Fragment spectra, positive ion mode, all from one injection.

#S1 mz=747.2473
299.0539|77% [C16H11O6+] 300.0615|48% [C16H12O6+•] 311.0537|21% [C17H11O6+] 313.0693|38% [C17H13O6+] 329.0641|97% [C17H13O7+] 353.0641|53% [C19H13O7+] 383.0745|100% [C20H15O8+] 401.0849|38% [C20H17O9+] 419.0956|74% [C20H19O10+] 729.2360|46% [C36H41O16+]
Assignment: Ion C36H43O17+, likely [M+H]+ of C36H42O17; structure open. Likely class: Flavonoids. (p = 0.94). Collision energy 27.5.

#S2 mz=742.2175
163.0387|5% [C9H7O3+] 221.0591|27% [C15H9O2+] 223.0746|11% [C15H11O2+] 249.0536|26% [C16H9O3+] 251.0695|11% [C16H11O3+] 267.0645|5% [C16H11O4+] 269.0798|6% [C16H13O4+] 277.0488|5% [C17H9O4+] 295.0591|100% [C17H11O5+] 313.0692|8% [C17H13O6+]
Assignment: Composition C32H40NO19+; not identified further. (p = 0.97). Collision energy 27.5.

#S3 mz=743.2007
311.0539|100% [C17H11O6+] 323.0538|67% [C18H11O6+] 337.0690|79% 341.0644|81% [C18H13O7+] 353.0638|79% 365.0642|85% [C20H13O7+] 395.0745|85% [C21H15O8+] 407.0741|98% 605.1478|70% [C28H29O15+] 689.1686|62% [C32H33O17+]
Assignment: Composition C32H39O20+; not identified further. Likely class: Flavonoids. (p = 1.00). Collision energy 27.5.

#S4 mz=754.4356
95.0857|59% [C7H11+] 105.0700|44% [C8H9+] 107.0856|63% [C8H11+] 119.0854|61% [C9H11+] 133.1008|41% [C10H13+] 145.1008|54% [C11H13+] 187.1475|58% [C14H19+] 189.1631|42% [C14H21+] 201.1632|56% [C15H21+] 453.3347|100% [C30H45O3+]
Assignment: Ion C39H64NO13+, likely [M+NH4]+ of C39H60O13; structure open. Likely class: Prenol lipids. (p = 0.98). Collision energy 27.5.

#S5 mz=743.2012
311.0540|100% [C17H11O6+] 323.0540|56% [C18H11O6+] 337.0692|65% [C19H13O6+] 341.0643|76% [C18H13O7+] 353.0645|57% [C19H13O7+] 365.0642|73% [C20H13O7+] 395.0752|65% [C21H15O8+] 407.0746|88% [C22H15O8+] 605.1480|61% [C28H29O15+] 689.1691|61% [C32H33O17+]
Assignment: Composition C32H39O20+; not identified further. Likely class: Flavonoids. (p = 1.00). Collision energy 27.5.

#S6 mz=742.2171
163.0385|43% [C9H7O3+] 221.0601|20% [C15H9O2+] 223.0747|16% [C15H11O2+] 249.0537|24% [C16H9O3+] 251.0696|19% [C16H11O3+] 269.0800|11% [C16H13O4+] 277.0484|12% [C17H9O4+] 295.0591|100% [C17H11O5+] 313.0692|11% [C17H13O6+] 341.0647|10% [C18H13O7+]
Assignment: Ion C32H40NO19+, likely [M+NH4]+ of C32H36O19; structure open. (p = 0.96). Collision energy 27.5.

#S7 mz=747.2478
299.0540|100% [C16H11O6+] 325.0693|42% [C18H13O6+] 329.0643|58% [C17H13O7+] 337.0694|45% [C19H13O6+] 353.0642|59% [C19H13O7+] 365.0642|44% [C20H13O7+] 383.0747|63% [C20H15O8+] 401.0852|24% [C20H17O9+] 693.2153|20% [C36H37O14+] 711.2257|23% [C36H39O15+]
Assignment: Ion C36H43O17+, likely [M+H]+ of C36H42O17; structure open. Likely class: Flavonoids. (p = 0.93). Collision energy 27.5.

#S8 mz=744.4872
55.0549|51% [C4H7+] 67.0548|39% [C5H7+] 69.0704|49% [C5H9+] 81.0703|51% [C6H9+] 83.0860|41% [C6H11+] 93.0701|39% [C7H9+] 95.0856|42% [C7H11+] 283.1530|100% [C15H23O5+] 339.2884|87% [C21H39O3+] 547.3967|53%
Assignment: Ion C39H70NO12+, likely [M+NH4]+ of C39H66O12; structure open. (p = 0.93). Collision energy 27.5.

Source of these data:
Species named by the depositors: Nerium oleander
Instrument: Q Exactive
Study: Reference metabolome of Nerium oleander, several tissues, redundant spectra removed
